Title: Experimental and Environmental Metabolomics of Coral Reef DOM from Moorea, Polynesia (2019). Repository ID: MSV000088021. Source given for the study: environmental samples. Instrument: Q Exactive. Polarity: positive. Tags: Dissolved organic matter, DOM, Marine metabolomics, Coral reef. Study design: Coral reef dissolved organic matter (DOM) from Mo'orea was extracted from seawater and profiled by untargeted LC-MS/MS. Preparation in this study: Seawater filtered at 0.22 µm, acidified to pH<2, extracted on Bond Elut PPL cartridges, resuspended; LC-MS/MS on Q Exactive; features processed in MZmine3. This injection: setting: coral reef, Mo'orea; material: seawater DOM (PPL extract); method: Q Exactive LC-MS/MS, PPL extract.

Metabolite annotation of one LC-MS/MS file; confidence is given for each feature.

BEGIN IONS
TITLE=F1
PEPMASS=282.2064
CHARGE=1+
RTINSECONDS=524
81.070 9 C6H9+
96.081 12 C6H10N+
98.096 11 C6H12N+
114.091 14 C6H12NO+
126.091 17 C7H12NO+
133.101 5 C10H13+
151.112 33 C10H15O+
236.201 5 C15H26NO+ loss of CH2O2
264.196 100 C16H26NO2+ loss of H2O
282.208 10 C16H28NO3+ precursor
END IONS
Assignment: Ion formula C16H28NO3+; adduct and structure open. Estimated probability 1.00.

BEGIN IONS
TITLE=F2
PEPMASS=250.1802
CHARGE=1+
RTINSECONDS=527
132.048 23
159.117 39 C12H15+ loss of C3H9NO2
171.117 20 C13H15+ loss of C2H9NO2
187.148 46 C14H19+ loss of CH5NO2
191.107 100 C12H15O2+ loss of C3H9N
197.133 59 C15H17+ loss of 2 H2O + NH3
205.122 62 C13H17O2+ loss of C2H7N
215.143 47 C15H19O+ loss of H2O + NH3
233.154 86 C15H21O2+ loss of NH3
250.181 50 C15H24NO2+ precursor
END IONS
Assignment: Ion formula C15H24NO2+; adduct and structure open. Estimated probability 1.00.

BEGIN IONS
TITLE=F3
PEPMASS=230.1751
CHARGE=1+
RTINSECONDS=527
128.107 9 C7H14NO+
128.144 7 C8H18N+
130.086 25 C6H12NO2+
130.123 29 C7H16NO+
130.159 25 C8H20N+
158.154 24 C9H20NO+ loss of C3H4O2
174.113 8 C8H16NO3+ loss of C4H8
186.149 58 C10H20NO2+ loss of C2H4O
202.180 7 C11H24NO2+ loss of CO
230.175 100 C12H24NO3+ precursor
END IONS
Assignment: C12H24NO3+; most likely C12H23NO3 as [M+H]+. No structure assigned. Estimated probability 0.78.

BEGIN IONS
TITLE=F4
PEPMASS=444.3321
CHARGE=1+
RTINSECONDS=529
95.086 25 C7H11+
97.065 21 C6H9O+
115.075 100 C6H11O2+
121.101 31 C9H13+
123.117 24 C9H15+
147.117 26 C11H15+
161.133 90 C12H17+
201.164 25 C15H21+
219.175 91 C15H23O+
237.185 20 C15H25O2+
END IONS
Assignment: C24H46NO6+; most likely C24H42O6 as [M+NH4]+. No structure assigned. Estimated probability 0.97.

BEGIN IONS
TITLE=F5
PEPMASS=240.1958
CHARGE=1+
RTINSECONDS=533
111.044 72 C6H7O2+
128.143 12 C8H18N+
130.159 100 C8H20N+
240.196 8 C14H26NO2+ precursor
END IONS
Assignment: C14H26NO2+; most likely C14H25NO2 as [M+H]+. No structure assigned. Estimated probability 0.92.
Candidates for C14H25NO2 [M+H]+, with the chance of each: [5-[(octylamino)methyl]furan-2-yl]methanol, CCCCCCCCNCc1ccc(CO)o1 45% | [5-[(dibutylamino)methyl]furan-2-yl]methanol, CCCCN(CCCC)Cc1ccc(CO)o1 24% | [5-[[bis(2-methylpropyl)amino]methyl]furan-2-yl]methanol, CC(C)CN(Cc1ccc(CO)o1)CC(C)C 4% | none of these 27%

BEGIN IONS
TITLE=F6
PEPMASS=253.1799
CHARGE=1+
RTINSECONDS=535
95.049 98 C6H7O+
107.086 56 C8H11+
109.065 50 C7H9O+
119.086 78 C9H11+
121.101 88 C9H13+
127.075 96 C7H11O2+
145.101 85
149.096 100 C10H13O+
163.112 51 C11H15O+ loss of C4H10O2
235.169 72 C15H23O2+ loss of H2O
END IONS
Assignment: C15H25O3+; most likely C15H24O3 as [M+H]+. No structure assigned. Estimated probability 0.90.

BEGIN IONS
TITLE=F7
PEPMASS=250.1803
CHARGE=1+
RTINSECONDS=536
105.070 5 C8H9+
114.092 3
145.101 16 C11H13+
173.096 6 C12H13O+ loss of C3H11NO
191.107 100 C12H15O2+ loss of C3H9N
194.118 7 C11H16NO2+ loss of C4H8
209.117 17
215.143 3
233.154 6 C15H21O2+ loss of NH3
250.180 30 C15H24NO2+ precursor
END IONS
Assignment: Ion formula C15H24NO2+; adduct and structure open. Estimated probability 1.00.

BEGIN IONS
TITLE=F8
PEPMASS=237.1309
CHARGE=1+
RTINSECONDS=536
149.042 48 C9H9S+ loss of C5H12O
150.050 11 C9H10S+•
163.058 38 C10H11S+ loss of C4H10O
165.073 20 C10H13S+ loss of C4H8O
177.073 82 C11H13S+ loss of C3H8O
186.140 49 C14H18+•
190.081 15 C12H14S+•
191.089 57 C12H15S+ loss of C2H6O
219.120 24 C14H19S+ loss of H2O
237.131 100 C14H21OS+ precursor
END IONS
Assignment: Ion formula C14H21OS+; adduct and structure open. Estimated probability 0.99.

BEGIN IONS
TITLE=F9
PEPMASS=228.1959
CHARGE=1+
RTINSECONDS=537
95.086 3
99.044 44 C5H7O2+
100.112 2
130.159 100 C8H20N+ loss of C5H6O2
175.148 2
228.196 20 C13H26NO2+ precursor
END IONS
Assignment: C13H26NO2+; most likely C13H25NO2 as [M+H]+. No structure assigned. Estimated probability 0.90.
Candidates for C13H25NO2 [M+H]+, with the chance of each: N-octyl-4-oxopentanamide, CCCCCCCCNC(=O)CCC(C)=O 35% | none of these 65%

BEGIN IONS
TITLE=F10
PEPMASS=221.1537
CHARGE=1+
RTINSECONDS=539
95.049 100 C6H7O+
119.086 8 C9H11+
121.101 6 C9H13+
145.101 6 C11H13+ loss of C3H8O2
161.133 7 C12H17+ loss of C2H4O2
163.112 7 C11H15O+ loss of C3H6O
177.127 5 C12H17O+ loss of C2H4O
185.132 9 C14H17+ loss of 2 H2O
203.143 10 C14H19O+ loss of H2O
221.154 13 C14H21O2+ precursor
END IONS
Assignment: Ion formula C14H21O2+; adduct and structure open. Estimated probability 1.00.

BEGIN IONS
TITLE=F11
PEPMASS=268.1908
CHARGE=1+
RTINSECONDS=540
81.070 4 C6H9+
95.086 18 C7H11+
96.081 55 C6H10N+
98.096 10 C6H12N+
114.091 26 C6H12NO+
123.080 49 C8H11O+
126.091 15 C7H12NO+
137.096 4
236.165 100 C14H22NO2+ loss of CH4O
250.180 5 C15H24NO2+ loss of H2O
END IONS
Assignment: Ion formula C15H26NO3+; adduct and structure open. Estimated probability 1.00.

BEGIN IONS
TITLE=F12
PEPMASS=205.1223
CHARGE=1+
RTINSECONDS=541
95.049 38 C6H7O+
105.070 65 C8H9+
145.101 99 C11H13+ loss of C2H4O2
147.080 25 C10H11O+ loss of C3H6O
149.096 15 C10H13O+ loss of C3H4O
159.117 33 C12H15+ loss of CH2O2
163.112 31 C11H15O+ loss of C2H2O
169.101 21 C13H13+ loss of 2 H2O
187.112 38 C13H15O+ loss of H2O
205.122 100 C13H17O2+ precursor
END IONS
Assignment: Ion formula C13H17O2+; adduct and structure open. Estimated probability 1.00.

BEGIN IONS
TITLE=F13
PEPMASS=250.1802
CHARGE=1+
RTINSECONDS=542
105.070 5 C8H9+
145.101 15 C11H13+
173.096 7 C12H13O+ loss of C3H11NO
191.107 100 C12H15O2+ loss of C3H9N
209.117 17
232.142 2
233.154 5 C15H21O2+ loss of NH3
250.180 15 C15H24NO2+ precursor
END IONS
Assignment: Ion formula C15H24NO2+; adduct and structure open. Estimated probability 1.00.

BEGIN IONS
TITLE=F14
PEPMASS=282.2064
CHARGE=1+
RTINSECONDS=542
81.070 7 C6H9+
96.081 9 C6H10N+
98.096 6 C6H12N+
114.091 11 C6H12NO+
126.091 12 C7H12NO+
133.101 4 C10H13+
151.112 31 C10H15O+
153.055 3
236.201 4
264.196 100 C16H26NO2+ loss of H2O
END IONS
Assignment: Ion formula C16H28NO3+; adduct and structure open. Estimated probability 1.00.

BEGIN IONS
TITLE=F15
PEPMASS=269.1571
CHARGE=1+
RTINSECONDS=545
119.085 7 C9H11+
145.101 10 C11H13+
147.117 7 C11H15+
159.117 16 C12H15+
173.133 49 C13H17+ loss of C2H8O2S
175.148 7 C13H19+ loss of C2H6O2S
201.164 100 C15H21+ loss of H4O2S
202.171 26 C15H22+•
251.146 35 C15H23OS+ loss of H2O
269.156 6 C15H25O2S+ precursor
END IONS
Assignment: Ion formula probably C15H25O2S+. Estimated probability 0.88.

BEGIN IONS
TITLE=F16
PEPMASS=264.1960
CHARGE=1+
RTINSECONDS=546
105.070 5 C8H9+
114.091 6 C6H12NO+
133.101 4 C10H13+
145.101 7 C11H13+
151.112 10 C10H15O+
205.122 100 C13H17O2+ loss of C3H9N
208.133 5 C12H18NO2+ loss of C4H8
223.133 37
247.170 4 C16H23O2+ loss of NH3
264.196 29 C16H26NO2+ precursor
END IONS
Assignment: Ion formula C16H26NO2+; adduct and structure open. Estimated probability 0.96.

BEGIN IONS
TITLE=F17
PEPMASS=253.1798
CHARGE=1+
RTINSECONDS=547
83.049 29 C5H7O+
95.049 29 C6H7O+
109.065 22 C7H9O+
127.075 33 C7H11O2+
149.096 100 C10H13O+
149.133 24 C11H17+
196.061 32
197.064 70
225.095 91
235.169 55 C15H23O2+ loss of H2O
END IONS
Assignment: Ion formula C15H25O3+; adduct and structure open. Estimated probability 1.00.

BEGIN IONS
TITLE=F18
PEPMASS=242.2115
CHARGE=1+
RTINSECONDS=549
81.070 4
83.086 3
85.065 38 C5H9O+
95.086 6 C7H11+
97.101 3
109.101 4 C8H13+
113.060 23 C6H9O2+
130.159 100 C8H20N+
189.164 5 C14H21+ loss of 2 H2O + NH3
242.212 36 C14H28NO2+ precursor
END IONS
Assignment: Ion formula C14H28NO2+; adduct and structure open. Estimated probability 1.00.

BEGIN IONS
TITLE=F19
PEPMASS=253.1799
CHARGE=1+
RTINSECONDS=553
83.049 53 C5H7O+
95.049 34 C6H7O+
107.086 52 C8H11+
109.065 40 C7H9O+
121.101 48 C9H13+
125.096 42 C8H13O+
127.075 45 C7H11O2+
149.096 98 C10H13O+
163.112 100 C11H15O+ loss of C4H10O2
235.170 91 C15H23O2+ loss of H2O
END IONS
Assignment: C15H25O3+; most likely C15H24O3 as [M+H]+. No structure assigned. Estimated probability 0.72.

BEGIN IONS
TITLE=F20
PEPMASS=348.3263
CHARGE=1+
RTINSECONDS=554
81.070 2 C6H9+
91.054 35 C7H7+
118.086 2
141.127 1 C9H17O+
177.128 4 C12H17O+
217.159 1
240.269 7 C16H34N+
256.264 21 C16H34NO+ loss of C7H8
312.326 2
348.328 100 C23H42NO+ precursor
END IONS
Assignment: Ion formula C23H42NO+; adduct and structure open. Likely class: Benzene and substituted derivatives. Estimated probability 1.00.

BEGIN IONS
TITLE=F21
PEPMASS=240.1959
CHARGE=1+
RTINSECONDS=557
111.044 99 C6H7O2+
128.143 8 C8H18N+
130.159 100 C8H20N+
240.196 71 C14H26NO2+ precursor
END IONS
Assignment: C14H26NO2+; most likely C14H25NO2 as [M+H]+. No structure assigned. Estimated probability 0.92.
Candidates for C14H25NO2 [M+H]+, with the chance of each: [5-[(octylamino)methyl]furan-2-yl]methanol, CCCCCCCCNCc1ccc(CO)o1 45% | [5-[(dibutylamino)methyl]furan-2-yl]methanol, CCCCN(CCCC)Cc1ccc(CO)o1 24% | [5-[[bis(2-methylpropyl)amino]methyl]furan-2-yl]methanol, CC(C)CN(Cc1ccc(CO)o1)CC(C)C 4% | none of these 27%

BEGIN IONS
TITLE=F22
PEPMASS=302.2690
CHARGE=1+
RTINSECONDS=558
86.060 2
102.055 25 C4H8NO2+
107.086 2
113.060 8 C6H9O2+
114.063 5
116.071 64 C5H10NO2+
224.237 3 C15H30N+ loss of C2H6O3
267.195 2
284.259 4 C17H34NO2+ loss of H2O
302.269 100 C17H36NO3+ precursor
END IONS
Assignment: Ion formula C17H36NO3+; adduct and structure open. Estimated probability 0.98.

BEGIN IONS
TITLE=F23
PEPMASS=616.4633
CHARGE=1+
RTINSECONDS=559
89.060 2
97.065 5 C6H9O+
99.080 6 C6H11O+
101.096 6 C6H13O+
115.075 23 C6H11O2+
117.091 100 C6H13O2+
157.122 3
175.133 44 C9H19O3+
233.175 22 C12H25O4+
291.217 5 C15H31O5+
END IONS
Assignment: [M+NH4]+ of C30H62O11: PPG (10), CC(O)COC(C)COC(C)COC(C)COC(C)COC(C)COC(C)COC(C)COC(C)COC(C)CO, or an isomer much like it. Likely class: Organooxygen compounds. Estimated probability 0.95.
Candidates for C30H62O11 [M+NH4]+, with the chance of each: PPG (10), CC(O)COC(C)COC(C)COC(C)COC(C)COC(C)COC(C)COC(C)COC(C)COC(C)CO 48% | CC(O)COC(C)COC(C)COC(C)COC(C)COCC(C)OCC(C)OCC(C)OCC(C)OCC(C)O 10% | none of these 42%

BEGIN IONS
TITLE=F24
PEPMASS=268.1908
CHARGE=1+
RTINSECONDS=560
96.081 38 C6H10N+
98.096 8 C6H12N+
109.101 10 C8H13+
114.091 20 C6H12NO+
119.086 8 C9H11+
126.091 14 C7H12NO+
137.096 71 C9H13O+
233.154 7 C15H21O2+ loss of H2O + NH3
236.165 14 C14H22NO2+ loss of CH4O
250.180 100 C15H24NO2+ loss of H2O
END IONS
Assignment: Ion formula C15H26NO3+; adduct and structure open. Estimated probability 1.00.
Candidates for C15H25NO3 [M+H]+, with the chance of each: 2-[1-[(2-oxoazepan-1-yl)methyl]cyclohexyl]acetic acid, O=C(O)CC1(CN2CCCCCC2=O)CCCCC1 25% | none of these 75%

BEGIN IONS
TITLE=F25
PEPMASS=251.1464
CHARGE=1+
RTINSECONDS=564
163.057 34 C10H11S+ loss of C5H12O
164.065 11 C10H12S+•
177.073 32 C11H13S+ loss of C4H10O
179.089 23 C11H15S+ loss of C4H8O
191.089 32 C12H15S+ loss of C3H8O
200.156 40 C15H20+•
204.097 18 C13H16S+•
205.104 44 C13H17S+ loss of C2H6O
233.136 9 C15H21S+ loss of H2O
251.146 100 C15H23OS+ precursor
END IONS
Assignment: Ion formula probably C15H23OS+. Estimated probability 0.87.

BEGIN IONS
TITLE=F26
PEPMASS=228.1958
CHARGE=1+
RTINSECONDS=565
81.070 42 C6H9+
83.086 35 C6H11+
95.086 100 C7H11+
97.101 26 C7H13+
109.101 64 C8H13+
119.085 18 C9H11+
133.101 22 C10H13+ loss of C3H13NO2
147.117 13 C11H15+ loss of C2H11NO2
175.148 68 C13H19+ loss of 2 H2O + NH3
193.159 29 C13H21O+ loss of H2O + NH3
END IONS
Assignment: Ion formula C13H26NO2+; adduct and structure open. Likely class: Fatty Acyls. Estimated probability 1.00.

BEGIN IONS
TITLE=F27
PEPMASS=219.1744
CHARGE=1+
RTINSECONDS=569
95.086 43 C7H11+
137.133 91 C10H17+ loss of C5H6O
147.077 62
147.117 47 C11H15+ loss of C4H8O
159.117 47 C12H15+ loss of C3H8O
161.133 73 C12H17+ loss of C3H6O
162.068 48
163.072 85
165.147 43
219.173 100 C15H23O+ precursor
END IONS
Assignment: Ion formula C15H23O+; adduct and structure open. Estimated probability 1.00.

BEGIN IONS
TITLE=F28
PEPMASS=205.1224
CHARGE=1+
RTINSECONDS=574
149.096 14 C10H13O+ loss of C3H4O
159.081 10 C11H11O+ loss of C2H6O
159.117 14 C12H15+ loss of CH2O2
172.088 8 C12H12O+•
176.083 47 C11H12O2+•
177.091 58 C11H13O2+ loss of C2H4
177.127 8 C12H17O+ loss of CO
187.112 29 C13H15O+ loss of H2O
190.099 5
205.122 100 C13H17O2+ precursor
END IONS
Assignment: Ion formula C13H17O2+; adduct and structure open. Estimated probability 1.00.

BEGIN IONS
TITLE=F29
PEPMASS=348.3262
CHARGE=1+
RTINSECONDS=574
83.086 6 C6H11+
91.054 27 C7H7+
97.101 6 C7H13+
119.086 4 C9H11+
136.112 20 C9H14N+
211.206 7 C14H27O+
240.269 5 C16H34N+
256.264 4 C16H34NO+ loss of C7H8
312.326 4
348.328 100 C23H42NO+ precursor
END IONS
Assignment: Ion formula C23H42NO+; adduct and structure open. Likely class: Benzene and substituted derivatives. Estimated probability 1.00.

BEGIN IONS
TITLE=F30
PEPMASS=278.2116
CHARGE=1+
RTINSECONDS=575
119.086 3
156.138 22 C9H18NO+
159.117 3
161.096 9 C11H13O+
183.117 7 C14H15+ loss of C3H13NO2
201.127 100 C14H17O+ loss of C3H11NO
203.143 11 C14H19O+ loss of C3H9NO
216.142 7
219.138 11 C14H19O2+ loss of C3H9N
278.212 5 C17H28NO2+ precursor
END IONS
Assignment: Ion formula C17H28NO2+; adduct and structure open. Estimated probability 0.99.

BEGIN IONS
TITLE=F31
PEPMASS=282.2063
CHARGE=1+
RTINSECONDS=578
96.081 32 C6H10N+
98.096 9 C6H12N+
109.101 9 C8H13+
114.091 16 C6H12NO+
119.085 9 C9H11+
126.091 12 C7H12NO+
137.096 72 C9H13O+
232.170 3
250.180 100 C15H24NO2+ loss of CH4O
282.205 18 C16H28NO3+ precursor
END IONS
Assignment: Ion formula C16H28NO3+; adduct and structure open. Estimated probability 0.99.

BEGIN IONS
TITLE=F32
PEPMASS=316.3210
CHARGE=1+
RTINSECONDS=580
85.101 2 C6H13+
88.076 13
106.086 25
255.232 1
298.310 1 C19H40NO+ loss of H2O
316.321 100 C19H42NO2+ precursor
END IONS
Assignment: Ion formula C19H42NO2+; adduct and structure open. Estimated probability 1.00.

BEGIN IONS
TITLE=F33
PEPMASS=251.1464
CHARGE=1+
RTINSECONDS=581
133.101 27 C10H13+
145.101 31 C11H13+
159.117 57 C12H15+ loss of C3H8OS
163.058 27 C10H11S+ loss of C5H12O
173.133 30 C13H17+ loss of C2H6OS
191.089 30 C12H15S+ loss of C3H8O
200.156 24 C15H20+•
201.164 39 C15H21+ loss of H2OS
205.105 26 C13H17S+ loss of C2H6O
251.146 100 C15H23OS+ precursor
END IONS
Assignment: Ion formula probably C15H23OS+. Estimated probability 0.76.

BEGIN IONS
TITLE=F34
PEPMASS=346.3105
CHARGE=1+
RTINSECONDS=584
81.070 8 C6H9+
91.054 9 C7H7+
95.086 12 C7H11+
100.112 5 C6H14N+
109.101 9 C8H13+
136.112 10 C9H14N+
168.138 39 C10H18NO+
186.149 30
211.206 100 C14H27O+
346.311 65 C23H40NO+ precursor
END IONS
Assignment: C23H40NO+; most likely C23H39NO as [M+H]+. No structure assigned. Estimated probability 0.75.

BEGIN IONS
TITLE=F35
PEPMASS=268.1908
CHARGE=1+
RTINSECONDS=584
95.086 4
96.081 32 C6H10N+
98.096 8 C6H12N+
109.101 10 C8H13+
114.091 16 C6H12NO+
119.086 8 C9H11+
126.091 11 C7H12NO+
137.096 72 C9H13O+
250.180 100 C15H24NO2+ loss of H2O
268.191 9 C15H26NO3+ precursor
END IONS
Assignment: Ion formula C15H26NO3+; adduct and structure open. Estimated probability 1.00.
Candidates for C15H25NO3 [M+H]+, with the chance of each: 2-[1-[(2-oxoazepan-1-yl)methyl]cyclohexyl]acetic acid, O=C(O)CC1(CN2CCCCCC2=O)CCCCC1 25% | none of these 75%

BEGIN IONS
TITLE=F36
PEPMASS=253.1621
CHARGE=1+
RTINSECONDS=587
95.086 26 C7H11+
101.042 29 C5H9S+
107.085 41 C8H11+
109.101 23 C8H13+
121.101 47 C9H13+
133.101 23 C10H13+
135.117 24 C10H15+
147.117 37 C11H15+
203.179 51 C15H23+ loss of H2OS
253.162 100 C15H25OS+ precursor
END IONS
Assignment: Ion formula probably C15H25OS+. Estimated probability 0.75.

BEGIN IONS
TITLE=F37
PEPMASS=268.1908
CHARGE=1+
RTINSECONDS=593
95.086 5 C7H11+
96.081 33 C6H10N+
98.096 8 C6H12N+
109.101 9 C8H13+
114.091 18 C6H12NO+
119.086 8 C9H11+
126.091 12 C7H12NO+
137.096 72 C9H13O+
250.180 100 C15H24NO2+ loss of H2O
268.190 8 C15H26NO3+ precursor
END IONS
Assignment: Ion formula C15H26NO3+; adduct and structure open. Estimated probability 1.00.
Candidates for C15H25NO3 [M+H]+, with the chance of each: 2-[1-[(2-oxoazepan-1-yl)methyl]cyclohexyl]acetic acid, O=C(O)CC1(CN2CCCCCC2=O)CCCCC1 25% | none of these 75%

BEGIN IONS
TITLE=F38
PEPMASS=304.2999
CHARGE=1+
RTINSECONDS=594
91.054 44 C7H7+
212.237 25 C14H30N+ loss of C7H8
268.300 1
304.300 100 C21H38N+ precursor
END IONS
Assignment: Ion formula C21H38N+; adduct and structure open. Likely class: Benzene and substituted derivatives. Estimated probability 1.00.
